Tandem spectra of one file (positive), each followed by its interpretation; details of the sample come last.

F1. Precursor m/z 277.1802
217.1230/999 C14H17O2+ loss of C3H8O,277.1807/859 C17H25O3+ precursor,157.1015/829 C12H13+,245.1541/822 C16H21O2+ loss of CH4O,259.1698/754 C17H23O2+ loss of H2O,245.1177/703,85.1014/691 C6H13+,217.1586/677 C15H21O+ loss of C2H4O2,95.0856/650 C7H11+,185.0964/634
Ion formula C17H25O3+; adduct and structure open. Eluted at 587 s.

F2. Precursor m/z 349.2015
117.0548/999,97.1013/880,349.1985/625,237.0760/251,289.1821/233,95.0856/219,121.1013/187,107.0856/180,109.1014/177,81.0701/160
Unknown. Eluted at 588 s.

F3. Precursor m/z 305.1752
305.1748/999 C18H25O4+ precursor,95.0857/354 C7H11+,287.2009/350,245.1552/315,81.0701/295 C6H9+,109.1013/293 C8H13+,287.1648/283 C18H23O3+ loss of H2O,121.1013/261 C9H13+,259.1701/245 C17H23O2+ loss of CH2O2,107.0857/244 C8H11+
Ion formula C18H25O4+; adduct and structure open. Eluted at 588 s.

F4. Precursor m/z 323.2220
273.1851/999 C18H25O2+ loss of CH6O2,81.0701/732 C6H9+,291.1959/707 C18H27O3+ loss of CH4O,95.0856/691 C7H11+,107.0857/583 C8H11+,109.1013/578 C8H13+,121.1013/566 C9H13+,117.0548/531 C5H9O3+,133.1013/514,93.0700/512 C7H9+
Likely formula C19H30O4 ([M+H]+, ion C19H31O4+). Eluted at 589 s.

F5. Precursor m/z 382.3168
89.0599/999 C4H9O2+,201.1851/224 C12H25O2+,365.2904/148 C19H41O6+ loss of NH3,133.0861/137,177.1125/102 C8H17O4+,131.1069/67 C7H15O2+,157.1591/54 C10H21O+,87.0443/48 C4H7O2+,113.1325/45 C8H17+,239.1492/44 C10H23O6+
Likely formula C19H40O6 ([M+NH4]+, ion C19H44NO6+). Likely class: Organooxygen compounds. Eluted at 592 s.
Chance of each structure for C19H40O6 [M+NH4]+: CCCCCCCCOCCOCCOCCOCCOCCOC: 10% | 3,6,9,12,15-Pentaoxatetracosan-1-ol, CCCCCCCCCOCCOCCOCCOCCOCCO: 3% | something else: 87%

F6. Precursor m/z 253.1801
221.1541/999 C14H21O2+ loss of CH4O,175.1484/793 C13H19+ loss of C2H6O3,193.1590/600 C13H21O+ loss of C2H4O2,119.0857/575 C9H11+,161.1327/492 C12H17+ loss of C3H8O3,95.0856/486 C7H11+,203.1435/381 C14H19O+ loss of CH6O2,81.0701/376 C6H9+,133.1014/374,109.1014/314 C8H13+
Ion formula C15H25O3+; adduct and structure open. Eluted at 593 s.

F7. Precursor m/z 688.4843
131.0705/999 C6H11O3+,145.0862/658 C7H13O3+,117.0912/102 C6H13O2+,117.0548/85 C5H9O3+,87.0443/73 C4H7O2+,189.1125/40 C9H17O4+
Likely formula C33H66O13 ([M+NH4]+, ion C33H70NO13+). Eluted at 595 s.

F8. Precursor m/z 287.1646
165.0549/999 C9H9O3+,287.1647/709 C18H23O3+ precursor,269.1544/192 C18H21O2+ loss of H2O,213.0915/191 C14H13O2+ loss of C4H10O,227.1436/155 C16H19O+ loss of C2H4O2,213.1275/148 C15H17O+ loss of C3H6O2,232.1097/141 C14H16O3+•,133.1014/140,231.1020/138 C14H15O3+ loss of C4H8,209.1331/132 C16H17+ loss of C2H6O3
Ion formula C18H23O3+; adduct and structure open. Eluted at 596 s.

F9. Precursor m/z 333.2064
165.0913/999 C10H13O2+,301.1799/203 C19H25O3+ loss of CH4O,203.1068/195 C13H15O2+,333.2053/147 C20H29O4+ precursor,283.1697/145 C19H23O2+ loss of CH6O2,149.0963/118 C10H13O+,273.1488/103 C17H21O3+ loss of C3H8O,177.0912/101 C11H13O2+,205.1225/99 C13H17O2+,109.1013/91 C8H13+
Likely formula C20H28O4 ([M+H]+, ion C20H29O4+). Eluted at 596 s.

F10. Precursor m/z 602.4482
89.0599/999 C4H9O2+,133.0861/513,85.1014/185 C6H13+,177.1124/155 C8H17O4+,117.0912/78 C6H13O2+,87.0443/78 C4H7O2+,215.2010/68 C13H27O2+,259.2272/42 C15H31O3+
Level 3: related to the [M+NH4]+ ion of Polidocanol, CCCCCCCCCCCCOCCOCCOCCOCCOCCOCCOCCOCCOCCO, with +O -CH2 (+1.9793 Da). Ion C29H64NO11+, neutral C29H60O11. The scaffold is a hypothesis. Eluted at 597 s.

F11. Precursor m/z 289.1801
271.1698/999 C18H23O2+ loss of H2O,243.1749/771 C17H23O+ loss of CH2O2,289.1800/586 C18H25O3+ precursor,257.1560/462,229.1591/390 C16H21O+ loss of C2H4O2,95.0857/288 C7H11+,81.0701/244 C6H9+,145.1014/240 C11H13+,257.1179/232,133.1014/223
Ion formula C18H25O3+; adduct and structure open. Eluted at 599 s.

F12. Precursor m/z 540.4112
157.1227/999 C9H17O2+,99.0806/378 C6H11O+,115.0756/346 C6H11O2+,145.0862/285 C7H13O3+,117.0912/169 C6H13O2+,101.0963/120 C6H13O+,81.0702/112 C6H9+,215.1646/96 C12H23O3+,91.0392/84 C3H7O3+,175.1332/67 C9H19O3+
Likely formula C27H54O9 ([M+NH4]+, ion C27H58NO9+). Eluted at 599 s.
Chance of each structure for C27H54O9 [M+NH4]+: C=CCOCC(C)OCC(C)OCC(C)OCC(C)OCC(C)OCC(C)OCC(C)OCC(C)O (in silico): 10% | CCC(C)(C)C(=O)OCCCOCCCOCCCOCCCOCCCOCCCOCCCO: 8% | something else: 82%

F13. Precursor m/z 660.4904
115.0756/999 C6H11O2+,89.0599/952 C4H9O2+,133.0861/589,117.0548/468 C5H9O3+,117.0912/357 C6H13O2+,85.1014/303 C6H13+,97.0650/277 C6H9O+,177.1125/186 C8H17O4+,87.0443/175 C4H7O2+,101.0599/120 C5H9O2+
Likely formula C32H66O12 ([M+NH4]+, ion C32H70NO12+). Likely class: Organooxygen compounds. Eluted at 603 s.
Chance of each structure for C32H66O12 [M+NH4]+: CCCCCCCCCCOCCOCCOCCOCCOCCOCCOCCOCCOCCOCCOCCO: 30% | something else: 70%

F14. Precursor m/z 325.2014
209.1174/999 C12H17O3+,237.1124/864 C13H17O4+ loss of C5H12O,269.1387/186 C14H21O5+ loss of C4H8,153.0548/86 C8H9O3+,293.1753/74 C17H25O4+ loss of CH4O,191.1068/54 C12H15O2+,181.0497/53 C9H9O4+,111.0442/53 C6H7O2+,325.2021/42 C18H29O5+ precursor
Ion formula probably C18H29O5+. Eluted at 605 s.

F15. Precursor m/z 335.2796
89.0599/999,85.1014/196 C6H13+,133.0861/173,195.1230/132 C8H19O5+,131.1069/63 C7H15O2+,87.0443/61 C4H7O2+,107.0704/48 C4H11O3+,201.1849/47 C12H25O2+,335.2801/40 C18H39O5+ precursor
Likely formula C18H38O5 ([M+H]+, ion C18H39O5+). Likely class: Organooxygen compounds. Eluted at 612 s.
Chance of each structure for C18H38O5 [M+H]+: 2-[2-[2-(2-decoxyethoxy)ethoxy]ethoxy]ethanol, CCCCCCCCCCOCCOCCOCCOCCO: 30% | 2-[2-[2-[2-(3-methylnonoxy)ethoxy]ethoxy]ethoxy]ethanol, CCCCCCC(C)CCOCCOCCOCCOCCO: 7% | 2-[2-[2-[2-(8-methylnonoxy)ethoxy]ethoxy]ethoxy]ethanol, CC(C)CCCCCCCOCCOCCOCCOCCO: 6% | 2-[2-[2-[2-(7-methylnonoxy)ethoxy]ethoxy]ethoxy]ethanol, CCC(C)CCCCCCOCCOCCOCCOCCO: 3% | something else: 54%

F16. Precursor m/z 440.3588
89.0599/999 C4H9O2+,133.0861/575,85.1014/276 C6H13+,283.1757/250 C12H27O7+,177.1125/175 C8H17O4+,423.3323/155 C22H47O7+ loss of NH3,129.0912/61 C7H13O2+,117.0548/50 C5H9O3+,83.0858/48 C6H11+,229.2167/42 C14H29O2+
Likely formula C22H46O7 ([M+NH4]+, ion C22H50NO7+). Likely class: Organooxygen compounds. Eluted at 614 s.
Chance of each structure for C22H46O7 [M+NH4]+: CCCCCCCCCCOCCOCCOCCOCCOCCOCCO: 44% | CC(C)CCCCCCCOCCOCCOCCOCCOCCOCCO: 5% | something else: 51%

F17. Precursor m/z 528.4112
89.0599/999 C4H9O2+,133.0861/626,177.1125/197 C8H17O4+,85.1014/140 C6H13+,283.1758/121 C12H27O7+,371.2285/76 C16H35O9+,129.0912/70 C7H13O2+,117.0912/61 C6H13O2+,87.0443/59 C4H7O2+,511.3849/56 C26H55O9+ loss of NH3
Likely formula C26H54O9 ([M+NH4]+, ion C26H58NO9+). Eluted at 615 s.
Chance of each structure for C26H54O9 [M+NH4]+: CCCCCCCCCCC(O)COCCOCCOCCOCCOCCOCCOCCO: 15% | OCCCCCCCCCCCCOCCOCCOCCOCCOCCOCCOCCO (in silico): 5% | CCCCCCCCCCCC(O)OCCOCCOCCOCCOCCOCCOCCO (in silico): 3% | something else: 77%

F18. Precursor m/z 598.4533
157.1227/999 C9H17O2+,99.0806/379 C6H11O+,115.0756/331 C6H11O2+,117.0912/162 C6H13O2+,145.0862/129 C7H13O3+,101.0963/127 C6H13O+,81.0702/120 C6H9+,215.1646/94 C12H23O3+,175.1333/75 C9H19O3+,97.0650/62 C6H9O+
Likely formula C30H60O10 ([M+NH4]+, ion C30H64NO10+). Likely class: Organooxygen compounds. Eluted at 615 s.
Chance of each structure for C30H60O10 [M+NH4]+: C=CCOCC(C)OCC(C)OCC(C)OCC(C)OCC(C)OCC(C)OCC(C)OCC(C)OCC(C)O (in silico): 16% | C=CCOC(C)COC(C)COC(C)COC(C)COC(C)COC(C)COC(C)COC(C)COC(C)CO (in silico): 4% | 1,5,9,13,17,21,25,29,33,37-decaoxacyclotetracontane, C1COCCCOCCCOCCCOCCCOCCCOCCCOCCCOCCCOCCCOC1: 3% | something else: 77%

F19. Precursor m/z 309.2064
221.1176/999 C13H17O3+ loss of C5H12O,115.0391/933 C5H7O3+,85.0286/931 C4H5O2+,175.1120/340 C12H15O+,253.1438/185 C14H21O4+ loss of C4H8,193.1225/169 C12H17O2+,87.0442/135 C4H7O2+,203.1069/126,161.0963/119 C11H13O+,165.0548/101 C9H9O3+
Likely formula C18H28O4 ([M+H]+, ion C18H29O4+). Eluted at 618 s.

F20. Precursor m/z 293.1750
219.1384/999 C14H19O2+ loss of C3H6O2,149.0236/553 C8H5O3+,95.0857/151 C7H11+,81.0701/116 C6H9+,275.2011/111,109.1014/107 C8H13+,121.1014/106 C9H13+,107.0857/102 C8H11+,85.0650/92 C5H9O+,261.1491/91 C16H21O3+ loss of CH4O
Ion formula C17H25O4+; adduct and structure open. Possibly formed in the source. Eluted at 618 s.

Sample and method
Source given for the study: environmental samples
MS platform: Q Exactive
Sample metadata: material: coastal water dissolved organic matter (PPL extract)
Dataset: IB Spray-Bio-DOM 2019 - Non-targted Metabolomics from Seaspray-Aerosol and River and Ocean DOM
